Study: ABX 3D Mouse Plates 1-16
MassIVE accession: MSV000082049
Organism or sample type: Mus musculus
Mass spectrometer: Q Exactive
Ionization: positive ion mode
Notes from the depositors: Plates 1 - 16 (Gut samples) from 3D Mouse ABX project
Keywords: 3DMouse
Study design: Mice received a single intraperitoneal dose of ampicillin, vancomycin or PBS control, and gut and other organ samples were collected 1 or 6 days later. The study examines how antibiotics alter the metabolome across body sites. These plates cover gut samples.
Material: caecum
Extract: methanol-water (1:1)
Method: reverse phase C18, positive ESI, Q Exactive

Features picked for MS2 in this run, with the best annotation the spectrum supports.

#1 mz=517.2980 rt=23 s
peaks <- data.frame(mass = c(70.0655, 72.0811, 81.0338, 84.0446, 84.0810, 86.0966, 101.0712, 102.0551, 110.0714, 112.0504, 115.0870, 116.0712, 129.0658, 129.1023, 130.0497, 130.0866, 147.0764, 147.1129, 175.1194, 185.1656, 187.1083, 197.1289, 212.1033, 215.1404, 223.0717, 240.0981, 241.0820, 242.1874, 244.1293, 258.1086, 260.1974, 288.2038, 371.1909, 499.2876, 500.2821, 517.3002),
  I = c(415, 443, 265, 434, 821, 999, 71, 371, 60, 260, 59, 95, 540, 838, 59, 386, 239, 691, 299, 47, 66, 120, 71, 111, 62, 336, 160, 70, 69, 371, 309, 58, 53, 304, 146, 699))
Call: Ion formula probably C22H41N6O8+.
Annotated peaks: 517.3002 precursor; 499.2876 C22H39N6O7+ (H2O lost); 288.2038 C12H26N5O3+; 260.1974 C12H26N3O3+; 258.1086 C10H16N3O5+; 244.1293 C10H18N3O4+; 242.1874 C12H24N3O2+; 241.0820 C10H13N2O5+; 240.0981 C10H14N3O4+; 223.0717 C10H11N2O4+; 215.1404 C10H19N2O3+; 212.1033 C9H14N3O3+; 197.1289 C10H17N2O2+; 187.1083 C8H15N2O3+; 185.1656 C10H21N2O+; 175.1194 C6H15N4O2+; 147.1129 C6H15N2O2+; 147.0764 C5H11N2O3+; 130.0866 C6H12NO2+; 130.0497 C5H8NO3+; 129.0658 C5H9N2O2+; 116.0712 C5H10NO2+; 115.0870 C5H11N2O+; 112.0504 C4H6N3O+; 110.0714 C5H8N3+; 102.0551 C4H8NO2+; 101.0712 C4H9N2O+; 86.0966 C5H12N+; 84.0810 C5H10N+; 84.0446 C4H6NO+; 81.0338 C5H5O+; 72.0811 C4H10N+; 70.0655 C4H8N+

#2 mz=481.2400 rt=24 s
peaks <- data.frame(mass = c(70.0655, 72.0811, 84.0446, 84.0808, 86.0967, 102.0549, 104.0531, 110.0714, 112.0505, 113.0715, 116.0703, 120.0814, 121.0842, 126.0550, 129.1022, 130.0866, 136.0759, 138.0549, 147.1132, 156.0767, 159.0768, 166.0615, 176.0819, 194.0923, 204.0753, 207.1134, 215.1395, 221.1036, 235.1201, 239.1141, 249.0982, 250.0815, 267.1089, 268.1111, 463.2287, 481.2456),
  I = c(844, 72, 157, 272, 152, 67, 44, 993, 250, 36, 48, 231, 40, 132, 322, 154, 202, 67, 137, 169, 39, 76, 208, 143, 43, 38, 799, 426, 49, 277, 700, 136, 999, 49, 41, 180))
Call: Likely formula C21H32N6O7 ([M+H]+, ion C21H33N6O7+). Class: Polypeptides.
Chance of each structure for C21H32N6O7 [M+H]+: CC(C)C(NC(=O)C1CCCN1C(=O)C(Cc1cnc[nH]1)NC(=O)C(N)CCC(=O)O)C(=O)O (in silico): 0.21; not listed: 0.79
Annotated peaks: 481.2456 precursor; 463.2287 C21H31N6O6+ (H2O lost); 267.1089 C11H15N4O4+; 250.0815 C11H12N3O4+; 239.1141 C10H15N4O3+; 235.1201 C11H15N4O2+; 221.1036 C10H13N4O2+; 215.1395 C10H19N2O3+; 194.0923 C9H12N3O2+; 176.0819 C9H10N3O+; 166.0615 C7H8N3O2+; 156.0767 C6H10N3O2+; 147.1132 C6H15N2O2+; 138.0549 C7H8NO2+; 136.0759 C8H10NO+; 130.0866 C6H12NO2+; 126.0550 C6H8NO2+; 120.0814 C8H10N+; 116.0703 C5H10NO2+; 112.0505 C4H6N3O+; 110.0714 C5H8N3+; 102.0549 C4H8NO2+; 86.0967 C5H12N+; 84.0808 C5H10N+; 84.0446 C4H6NO+; 72.0811 C4H10N+; 70.0655 C4H8N+

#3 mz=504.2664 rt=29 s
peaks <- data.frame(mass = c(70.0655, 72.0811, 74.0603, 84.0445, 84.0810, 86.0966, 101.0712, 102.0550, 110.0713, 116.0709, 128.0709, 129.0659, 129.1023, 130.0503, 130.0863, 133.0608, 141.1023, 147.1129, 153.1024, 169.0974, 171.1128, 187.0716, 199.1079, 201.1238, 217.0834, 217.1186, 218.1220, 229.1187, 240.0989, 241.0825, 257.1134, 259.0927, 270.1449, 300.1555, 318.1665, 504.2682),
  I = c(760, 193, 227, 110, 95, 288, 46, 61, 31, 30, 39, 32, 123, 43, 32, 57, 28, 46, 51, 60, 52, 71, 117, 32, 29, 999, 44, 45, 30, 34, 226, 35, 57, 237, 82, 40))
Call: Likely formula C21H37N5O9 ([M+H]+, ion C21H38N5O9+). Class: Polypeptides.
Chance of each structure for C21H37N5O9 [M+H]+: CC(C)C(N)C(=O)NC(CO)C(=O)NC(C(=O)N1CCCC1C(=O)NC(C(=O)O)C(C)O)C(C)O (in silico): 0.11; not listed: 0.89
Annotated peaks: 504.2682 precursor; 318.1665 C13H24N3O6+; 300.1555 C13H22N3O5+; 270.1449 C12H20N3O4+; 257.1134 C11H17N2O5+; 229.1187 C10H17N2O4+; 217.1186 C9H17N2O4+; 199.1079 C9H15N2O3+; 187.0716 C7H11N2O4+; 171.1128 C8H15N2O2+; 169.0974 C8H13N2O2+; 153.1024 C8H13N2O+; 147.1129 C6H15N2O2+; 133.0608 C4H9N2O3+; 130.0503 C5H8NO3+; 102.0550 C4H8NO2+; 101.0712 C4H9N2O+; 86.0966 C5H12N+; 84.0810 C5H10N+; 84.0445 C4H6NO+; 74.0603 C3H8NO+; 72.0811 C4H10N+; 70.0655 C4H8N+

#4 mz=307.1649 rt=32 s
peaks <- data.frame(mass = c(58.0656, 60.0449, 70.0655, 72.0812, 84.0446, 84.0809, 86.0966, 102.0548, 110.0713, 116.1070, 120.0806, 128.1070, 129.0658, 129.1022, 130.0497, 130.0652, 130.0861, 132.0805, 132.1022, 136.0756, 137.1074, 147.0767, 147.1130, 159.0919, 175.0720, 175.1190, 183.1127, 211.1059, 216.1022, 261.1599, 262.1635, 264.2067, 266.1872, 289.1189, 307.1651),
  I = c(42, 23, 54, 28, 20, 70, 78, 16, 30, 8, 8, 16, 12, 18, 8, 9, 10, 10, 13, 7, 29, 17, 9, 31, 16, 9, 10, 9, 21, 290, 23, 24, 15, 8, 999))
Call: Ion formula probably C16H23N2O4+.
Annotated peaks: 307.1651 precursor; 261.1599 C15H21N2O2+ (CH2O2 lost); 216.1022 C13H14NO2+ (C3H9NO2 lost); 175.0720 C6H11N2O4+; 159.0919 C10H11N2+; 147.0767 C5H11N2O3+; 137.1074 C8H13N2+; 132.1022 C6H14NO2+; 129.0658 C5H9N2O2+; 128.1070 C7H14NO+; 102.0548 C4H8NO2+; 86.0966 C5H12N+; 84.0809 C5H10N+; 84.0446 C4H6NO+; 72.0812 C4H10N+; 70.0655 C4H8N+; 60.0449 C2H6NO+; 58.0656 C3H8N+

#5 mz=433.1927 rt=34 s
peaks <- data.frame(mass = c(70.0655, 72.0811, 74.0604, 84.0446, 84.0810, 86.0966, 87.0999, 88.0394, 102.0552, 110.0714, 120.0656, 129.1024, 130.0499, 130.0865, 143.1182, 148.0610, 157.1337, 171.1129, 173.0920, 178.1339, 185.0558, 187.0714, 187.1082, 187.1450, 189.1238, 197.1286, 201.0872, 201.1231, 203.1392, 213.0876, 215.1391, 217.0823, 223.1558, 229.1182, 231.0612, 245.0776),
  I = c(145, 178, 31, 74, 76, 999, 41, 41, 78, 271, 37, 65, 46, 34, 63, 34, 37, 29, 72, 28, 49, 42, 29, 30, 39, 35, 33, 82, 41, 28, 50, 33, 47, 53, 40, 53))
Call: Likely formula C17H28N4O9 ([M+H]+, ion C17H29N4O9+). Class: Polypeptides.
Annotated peaks: 245.0776 C9H13N2O6+; 231.0612 C8H11N2O6+; 229.1182 C10H17N2O4+; 223.1558 C11H19N4O+; 215.1391 C10H19N2O3+; 203.1392 C9H19N2O3+; 201.1231 C9H17N2O3+; 187.0714 C7H11N2O4+; 185.0558 C7H9N2O4+; 173.0920 C7H13N2O3+; 143.1182 C7H15N2O+; 130.0499 C5H8NO3+; 110.0714 C5H8N3+; 102.0552 C4H8NO2+; 88.0394 C3H6NO2+; 86.0966 C5H12N+; 84.0810 C5H10N+; 84.0446 C4H6NO+; 72.0811 C4H10N+; 70.0655 C4H8N+

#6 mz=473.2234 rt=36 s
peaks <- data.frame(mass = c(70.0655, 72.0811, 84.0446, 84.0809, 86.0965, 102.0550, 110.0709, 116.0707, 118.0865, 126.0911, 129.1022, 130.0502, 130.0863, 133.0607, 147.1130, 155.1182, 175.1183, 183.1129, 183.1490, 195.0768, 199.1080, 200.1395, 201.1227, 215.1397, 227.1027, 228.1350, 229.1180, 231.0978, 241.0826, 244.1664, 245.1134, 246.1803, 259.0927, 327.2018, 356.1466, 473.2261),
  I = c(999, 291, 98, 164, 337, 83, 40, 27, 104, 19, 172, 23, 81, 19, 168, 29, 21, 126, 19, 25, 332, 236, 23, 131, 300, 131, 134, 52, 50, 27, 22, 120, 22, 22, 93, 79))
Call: Likely formula C20H32N4O9 ([M+H]+, ion C20H33N4O9+).
Chance of each structure for C20H32N4O9 [M+H]+: CC(C)C(NC(=O)C(CCC(=O)O)NC(=O)C(CCC(=O)O)NC(=O)C1CCCN1)C(=O)O (in silico): 0.12; not listed: 0.88
Annotated peaks: 473.2261 precursor; 356.1466 C15H22N3O7+; 246.1803 C11H24N3O3+; 241.0826 C10H13N2O5+; 231.0978 C9H15N2O5+; 229.1180 C10H17N2O4+; 228.1350 C10H18N3O3+; 227.1027 C10H15N2O4+; 215.1397 C10H19N2O3+; 200.1395 C9H18N3O2+; 199.1080 C9H15N2O3+; 183.1129 C9H15N2O2+; 147.1130 C6H15N2O2+; 130.0863 C6H12NO2+; 118.0865 C5H12NO2+; 102.0550 C4H8NO2+; 86.0965 C5H12N+; 84.0809 C5H10N+; 84.0446 C4H6NO+; 72.0811 C4H10N+; 70.0655 C4H8N+

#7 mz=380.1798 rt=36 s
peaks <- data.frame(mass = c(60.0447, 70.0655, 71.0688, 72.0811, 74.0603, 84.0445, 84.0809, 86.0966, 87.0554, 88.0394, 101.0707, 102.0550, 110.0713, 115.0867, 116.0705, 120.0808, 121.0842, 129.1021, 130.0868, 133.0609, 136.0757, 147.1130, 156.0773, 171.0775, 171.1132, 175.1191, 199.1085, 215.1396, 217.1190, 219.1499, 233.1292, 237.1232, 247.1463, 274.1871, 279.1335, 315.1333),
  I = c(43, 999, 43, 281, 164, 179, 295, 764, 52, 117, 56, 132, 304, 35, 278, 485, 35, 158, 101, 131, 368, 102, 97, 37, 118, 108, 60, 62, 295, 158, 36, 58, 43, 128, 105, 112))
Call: Likely formula C18H25N3O6 ([M+H]+, ion C18H26N3O6+).
Chance of each structure for C18H25N3O6 [M+H]+: Tyr-Pro-Thr, CC(O)C(NC(=O)C1CCCN1C(=O)C(N)Cc1ccc(O)cc1)C(=O)O: 0.49; Thr-Pro-Tyr, CC(O)C(N)C(=O)N1CCCC1C(=O)NC(Cc1ccc(O)cc1)C(=O)O: 0.04; not listed: 0.47
Annotated peaks: 315.1333 C17H19N2O4+ (CH7NO2 lost); 279.1335 C14H19N2O4+; 237.1232 C12H17N2O3+; 219.1499 C13H19N2O+; 217.1190 C9H17N2O4+; 215.1396 C10H19N2O3+; 199.1085 C9H15N2O3+; 171.1132 C8H15N2O2+; 156.0773 C6H10N3O2+; 147.1130 C6H15N2O2+; 136.0757 C8H10NO+; 133.0609 C4H9N2O3+; 130.0868 C6H12NO2+; 120.0808 C8H10N+; 116.0705 C5H10NO2+; 110.0713 C5H8N3+; 102.0550 C4H8NO2+; 101.0707 C4H9N2O+; 88.0394 C3H6NO2+; 87.0554 C3H7N2O+; 86.0966 C5H12N+; 84.0809 C5H10N+; 84.0445 C4H6NO+; 74.0603 C3H8NO+; 72.0811 C4H10N+; 70.0655 C4H8N+; 60.0447 C2H6NO+

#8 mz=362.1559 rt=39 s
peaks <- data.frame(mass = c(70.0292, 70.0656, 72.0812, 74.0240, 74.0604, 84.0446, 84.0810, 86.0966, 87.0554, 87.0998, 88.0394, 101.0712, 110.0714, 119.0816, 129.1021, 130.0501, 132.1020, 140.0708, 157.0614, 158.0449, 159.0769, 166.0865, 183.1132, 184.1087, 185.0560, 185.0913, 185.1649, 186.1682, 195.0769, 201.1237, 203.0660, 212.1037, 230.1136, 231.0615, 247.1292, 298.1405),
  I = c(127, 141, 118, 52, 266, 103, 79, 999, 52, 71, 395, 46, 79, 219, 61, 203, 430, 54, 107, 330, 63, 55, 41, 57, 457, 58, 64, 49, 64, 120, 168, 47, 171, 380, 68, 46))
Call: Likely formula C14H23N3O8 ([M+H]+, ion C14H24N3O8+).
Chance of each structure for C14H23N3O8 [M+H]+: Asp-Asp-Ile, CCC(C)C(NC(=O)C(CC(=O)O)NC(=O)C(N)CC(=O)O)C(=O)O: 0.12; Asp-Asp-Leu, CC(C)CC(NC(=O)C(CC(=O)O)NC(=O)C(N)CC(=O)O)C(=O)O: 0.11; not listed: 0.77
Annotated peaks: 298.1405 C13H20N3O5+ (CH2O2 + H2O lost); 247.1292 C10H19N2O5+; 231.0615 C8H11N2O6+; 230.1136 C9H16N3O4+; 212.1037 C9H14N3O3+; 203.0660 C7H11N2O5+; 201.1237 C9H17N2O3+; 195.0769 C9H11N2O3+; 185.1649 C10H21N2O+; 185.0913 C8H13N2O3+; 185.0560 C7H9N2O4+; 184.1087 C8H14N3O2+; 183.1132 C9H15N2O2+; 166.0865 C9H12NO2+; 159.0769 C6H11N2O3+; 158.0449 C6H8NO4+; 157.0614 C6H9N2O3+; 140.0708 C7H10NO2+; 132.1020 C6H14NO2+; 130.0501 C5H8NO3+; 119.0816 C4H11N2O2+; 110.0714 C5H8N3+; 101.0712 C4H9N2O+; 88.0394 C3H6NO2+; 87.0554 C3H7N2O+; 86.0966 C5H12N+; 84.0810 C5H10N+; 84.0446 C4H6NO+; 74.0604 C3H8NO+; 74.0240 C2H4NO2+; 72.0812 C4H10N+; 70.0656 C4H8N+; 70.0292 C3H4NO+

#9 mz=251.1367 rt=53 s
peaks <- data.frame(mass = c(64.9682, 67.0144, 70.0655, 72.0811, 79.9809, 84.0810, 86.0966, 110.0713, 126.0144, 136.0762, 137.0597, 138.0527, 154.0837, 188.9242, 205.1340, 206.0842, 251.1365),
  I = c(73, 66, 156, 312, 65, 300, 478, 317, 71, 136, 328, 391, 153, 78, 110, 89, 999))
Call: Composition C11H20N2NaO3+; not identified further. Class: Carboxylic acids and derivatives.
Annotated peaks: 251.1365 precursor; 154.0837 C6H13NNaO2+ (C5H7NO lost); 138.0527 C5H9NNaO2+; 137.0597 C8H9O2+; 136.0762 C8H10NO+; 86.0966 C5H12N+; 84.0810 C5H10N+; 72.0811 C4H10N+; 70.0655 C4H8N+

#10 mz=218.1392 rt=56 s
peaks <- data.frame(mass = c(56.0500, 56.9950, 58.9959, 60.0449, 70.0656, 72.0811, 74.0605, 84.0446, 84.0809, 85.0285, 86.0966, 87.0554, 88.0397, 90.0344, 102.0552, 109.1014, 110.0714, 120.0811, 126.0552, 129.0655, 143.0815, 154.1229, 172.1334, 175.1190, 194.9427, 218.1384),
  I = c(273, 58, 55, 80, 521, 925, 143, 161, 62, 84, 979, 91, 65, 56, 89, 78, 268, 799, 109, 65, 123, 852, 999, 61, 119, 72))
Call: Composition C10H20NO4+; not identified further. Class: Carboxylic acids and derivatives.
Annotated peaks: 218.1384 precursor; 172.1334 C9H18NO2+ (CH2O2 lost); 154.1229 C9H16NO+ (CH2O2 + H2O lost); 120.0811 C8H10N+ (C2H10O4 lost); 109.1014 C8H13+; 102.0552 C4H8NO2+; 90.0344 C6H4N+; 88.0397 C3H6NO2+; 86.0966 C5H12N+; 85.0285 C4H5O2+; 84.0809 C5H10N+; 84.0446 C4H6NO+; 74.0605 C3H8NO+; 72.0811 C4H10N+; 70.0656 C4H8N+; 60.0449 C2H6NO+; 56.0500 C3H6N+

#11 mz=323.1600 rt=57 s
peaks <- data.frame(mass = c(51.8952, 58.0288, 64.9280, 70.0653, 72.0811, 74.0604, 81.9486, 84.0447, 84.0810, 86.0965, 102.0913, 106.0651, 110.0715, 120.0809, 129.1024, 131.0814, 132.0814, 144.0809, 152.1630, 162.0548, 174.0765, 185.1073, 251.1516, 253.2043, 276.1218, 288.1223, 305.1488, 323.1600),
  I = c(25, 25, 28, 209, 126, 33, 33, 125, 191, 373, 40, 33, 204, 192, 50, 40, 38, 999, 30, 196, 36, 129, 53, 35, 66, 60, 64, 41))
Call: Likely formula C16H22N2O5 ([M+H]+, ion C16H23N2O5+).
Annotated peaks: 323.1600 precursor; 305.1488 C16H21N2O4+ (H2O lost); 288.1223 C16H18NO4+ (H2O + NH3 lost); 185.1073 C12H13N2+; 162.0548 C9H8NO2+; 144.0809 C10H10N+; 120.0809 C8H10N+; 86.0965 C5H12N+; 84.0810 C5H10N+; 84.0447 C4H6NO+; 72.0811 C4H10N+; 70.0653 C4H8N+

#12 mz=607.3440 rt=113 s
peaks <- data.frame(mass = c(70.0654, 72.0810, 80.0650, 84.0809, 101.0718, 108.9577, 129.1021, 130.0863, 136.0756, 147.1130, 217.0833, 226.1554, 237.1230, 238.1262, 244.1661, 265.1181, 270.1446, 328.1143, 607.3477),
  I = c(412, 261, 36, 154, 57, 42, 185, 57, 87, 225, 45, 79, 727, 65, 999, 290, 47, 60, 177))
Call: Likely formula C29H46N6O8 ([M+H]+, ion C29H47N6O8+). Class: Polypeptides.
Chance of each structure for C29H46N6O8 [M+H]+: CC(C)C(NC(=O)C(Cc1ccc(O)cc1)NC(=O)C(N)C(C)O)C(=O)N1CCCC1C(=O)NC(CCCCN)C(=O)O (in silico): 0.17; not listed: 0.83
Annotated peaks: 607.3477 precursor; 328.1143 C13H18N3O7+; 270.1446 C12H20N3O4+; 265.1181 C13H17N2O4+; 244.1661 C11H22N3O3+; 237.1230 C12H17N2O3+; 226.1554 C11H20N3O2+; 147.1130 C6H15N2O2+; 136.0756 C8H10NO+; 130.0863 C6H12NO2+; 101.0718 C4H9N2O+; 84.0809 C5H10N+; 72.0810 C4H10N+; 70.0654 C4H8N+

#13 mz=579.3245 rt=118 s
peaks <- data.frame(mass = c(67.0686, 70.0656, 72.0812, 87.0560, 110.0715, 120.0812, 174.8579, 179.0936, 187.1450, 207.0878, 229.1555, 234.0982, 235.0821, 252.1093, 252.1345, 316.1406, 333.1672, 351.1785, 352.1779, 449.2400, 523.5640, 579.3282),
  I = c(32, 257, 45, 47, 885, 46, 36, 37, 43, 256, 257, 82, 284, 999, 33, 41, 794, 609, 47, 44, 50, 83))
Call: Likely formula C26H42N8O7 ([M+H]+, ion C26H43N8O7+).
Annotated peaks: 579.3282 precursor; 351.1785 C15H23N6O4+; 229.1555 C11H21N2O3+; 207.0878 C9H11N4O2+; 187.1450 C9H19N2O2+; 120.0812 C8H10N+; 110.0715 C5H8N3+; 87.0560 C3H7N2O+; 72.0812 C4H10N+; 70.0656 C4H8N+

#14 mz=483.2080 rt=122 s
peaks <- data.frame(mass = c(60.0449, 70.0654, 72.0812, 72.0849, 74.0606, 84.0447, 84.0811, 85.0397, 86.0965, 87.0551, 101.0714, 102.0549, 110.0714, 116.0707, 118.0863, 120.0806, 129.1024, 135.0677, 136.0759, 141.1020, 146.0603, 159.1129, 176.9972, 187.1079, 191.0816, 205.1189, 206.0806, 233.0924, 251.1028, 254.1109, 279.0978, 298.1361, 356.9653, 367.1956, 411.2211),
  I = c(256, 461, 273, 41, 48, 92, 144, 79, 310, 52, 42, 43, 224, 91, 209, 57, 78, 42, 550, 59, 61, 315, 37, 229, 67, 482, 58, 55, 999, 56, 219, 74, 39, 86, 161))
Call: Likely formula C21H30N4O9 ([M+H]+, ion C21H31N4O9+). Class: Polypeptides.
Chance of each structure for C21H30N4O9 [M+H]+: CC(C)C(NC(=O)C(CO)NC(=O)C(Cc1ccc(O)cc1)NC(=O)C(N)CC(=O)O)C(=O)O (in silico): 0.22; not listed: 0.78
Annotated peaks: 279.0978 C13H15N2O5+; 251.1028 C12H15N2O4+; 233.0924 C12H13N2O3+; 206.0806 C11H12NO3+; 205.1189 C8H17N2O4+; 191.0816 C10H11N2O2+; 187.1079 C8H15N2O3+; 159.1129 C7H15N2O2+; 146.0603 C9H8NO+; 141.1020 C7H13N2O+; 136.0759 C8H10NO+; 120.0806 C8H10N+; 118.0863 C5H12NO2+; 116.0707 C5H10NO2+; 110.0714 C5H8N3+; 102.0549 C4H8NO2+; 101.0714 C4H9N2O+; 87.0551 C3H7N2O+; 86.0965 C5H12N+; 85.0397 C3H5N2O+; 84.0811 C5H10N+; 84.0447 C4H6NO+; 74.0606 C3H8NO+; 72.0812 C4H10N+; 70.0654 C4H8N+; 60.0449 C2H6NO+

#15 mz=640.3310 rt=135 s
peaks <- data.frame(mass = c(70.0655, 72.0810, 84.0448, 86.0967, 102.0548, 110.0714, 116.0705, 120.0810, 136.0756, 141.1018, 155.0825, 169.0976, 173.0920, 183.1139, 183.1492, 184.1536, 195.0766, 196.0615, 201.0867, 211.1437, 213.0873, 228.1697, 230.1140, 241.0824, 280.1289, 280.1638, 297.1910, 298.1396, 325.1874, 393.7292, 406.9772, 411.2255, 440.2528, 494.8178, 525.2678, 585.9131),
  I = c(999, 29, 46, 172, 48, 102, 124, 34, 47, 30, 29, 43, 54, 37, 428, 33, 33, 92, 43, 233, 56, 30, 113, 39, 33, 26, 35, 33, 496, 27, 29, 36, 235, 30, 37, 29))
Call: Likely formula C28H45N7O10 ([M+H]+, ion C28H46N7O10+). Class: Polypeptides.
Annotated peaks: 213.0873 C9H13N2O4+; 211.1437 C11H19N2O2+; 201.0867 C8H13N2O4+; 183.1492 C10H19N2O+; 173.0920 C7H13N2O3+; 169.0976 C8H13N2O2+; 136.0756 C8H10NO+; 116.0705 C5H10NO2+; 110.0714 C5H8N3+; 102.0548 C4H8NO2+; 86.0967 C5H12N+; 84.0448 C4H6NO+; 70.0655 C4H8N+

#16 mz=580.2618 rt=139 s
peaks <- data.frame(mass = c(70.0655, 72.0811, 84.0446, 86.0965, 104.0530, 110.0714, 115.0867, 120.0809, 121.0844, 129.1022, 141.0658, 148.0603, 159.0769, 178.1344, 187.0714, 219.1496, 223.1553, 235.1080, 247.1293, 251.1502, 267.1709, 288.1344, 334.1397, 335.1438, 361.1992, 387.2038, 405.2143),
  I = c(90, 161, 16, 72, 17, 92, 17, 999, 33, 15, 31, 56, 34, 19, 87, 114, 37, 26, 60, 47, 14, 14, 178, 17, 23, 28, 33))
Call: Likely formula C26H37N5O10 ([M+H]+, ion C26H38N5O10+). Class: Polypeptides.
Chance of each structure for C26H37N5O10 [M+H]+: CC(N)C(=O)NC(CC(=O)O)C(=O)NC(Cc1ccccc1)C(=O)NC(C(=O)NC(CCC(=O)O)C(=O)O)C(C)C (in silico): 0.16; not listed: 0.84
Annotated peaks: 334.1397 C16H20N3O5+; 247.1293 C10H19N2O5+; 219.1496 C13H19N2O+; 187.0714 C7H11N2O4+; 148.0603 C5H10NO4+; 120.0809 C8H10N+; 110.0714 C5H8N3+; 86.0965 C5H12N+; 72.0811 C4H10N+; 70.0655 C4H8N+

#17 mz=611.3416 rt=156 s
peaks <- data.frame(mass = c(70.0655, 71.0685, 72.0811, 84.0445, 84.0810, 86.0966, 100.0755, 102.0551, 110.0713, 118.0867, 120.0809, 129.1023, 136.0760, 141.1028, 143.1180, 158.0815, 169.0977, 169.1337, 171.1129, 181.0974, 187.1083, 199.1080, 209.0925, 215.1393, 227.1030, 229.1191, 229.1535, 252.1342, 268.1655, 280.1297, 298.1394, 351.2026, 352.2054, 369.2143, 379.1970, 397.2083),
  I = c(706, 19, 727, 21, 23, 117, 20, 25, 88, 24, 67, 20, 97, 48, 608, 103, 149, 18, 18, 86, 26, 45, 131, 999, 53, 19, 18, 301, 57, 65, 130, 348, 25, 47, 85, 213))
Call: Likely formula C28H46N6O9 ([M+H]+, ion C28H47N6O9+). Class: Polypeptides.
Chance of each structure for C28H46N6O9 [M+H]+: CC(NC(=O)C1CCCN1C(=O)C(N)CCC(=O)O)C(=O)NC(C(=O)N1CCCC1C(=O)NC(C(=O)O)C(C)C)C(C)C (in silico): 0.17; not listed: 0.83
Annotated peaks: 397.2083 C18H29N4O6+; 298.1394 C13H20N3O5+; 280.1297 C13H18N3O4+; 268.1655 C13H22N3O3+; 252.1342 C12H18N3O3+; 227.1030 C10H15N2O4+; 215.1393 C10H19N2O3+; 209.0925 C10H13N2O3+; 199.1080 C9H15N2O3+; 181.0974 C9H13N2O2+; 169.0977 C8H13N2O2+; 158.0815 C7H12NO3+; 143.1180 C7H15N2O+; 141.1028 C7H13N2O+; 136.0760 C8H10NO+; 120.0809 C8H10N+; 110.0713 C5H8N3+; 86.0966 C5H12N+; 72.0811 C4H10N+; 70.0655 C4H8N+

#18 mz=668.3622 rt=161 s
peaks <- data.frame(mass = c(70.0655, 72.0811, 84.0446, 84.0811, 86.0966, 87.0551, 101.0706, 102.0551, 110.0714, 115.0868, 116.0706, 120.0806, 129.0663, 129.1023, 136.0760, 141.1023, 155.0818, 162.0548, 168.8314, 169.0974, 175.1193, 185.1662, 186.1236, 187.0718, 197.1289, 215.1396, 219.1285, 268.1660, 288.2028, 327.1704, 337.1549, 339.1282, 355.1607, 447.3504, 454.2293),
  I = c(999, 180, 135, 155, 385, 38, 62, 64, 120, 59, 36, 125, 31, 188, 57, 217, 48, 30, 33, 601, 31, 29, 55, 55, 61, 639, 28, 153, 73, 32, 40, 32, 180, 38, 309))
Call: Likely formula C30H49N7O10 ([M+H]+, ion C30H50N7O10+).
Annotated peaks: 454.2293 C20H32N5O7+; 337.1549 C20H21N2O3+; 288.2028 C12H26N5O3+; 268.1660 C13H22N3O3+; 215.1396 C10H19N2O3+; 197.1289 C10H17N2O2+; 187.0718 C7H11N2O4+; 186.1236 C8H16N3O2+; 169.0974 C8H13N2O2+; 155.0818 C7H11N2O2+; 141.1023 C7H13N2O+; 136.0760 C8H10NO+; 120.0806 C8H10N+; 115.0868 C5H11N2O+; 110.0714 C5H8N3+; 102.0551 C4H8NO2+; 101.0706 C4H9N2O+; 86.0966 C5H12N+; 84.0811 C5H10N+; 84.0446 C4H6NO+; 72.0811 C4H10N+; 70.0655 C4H8N+
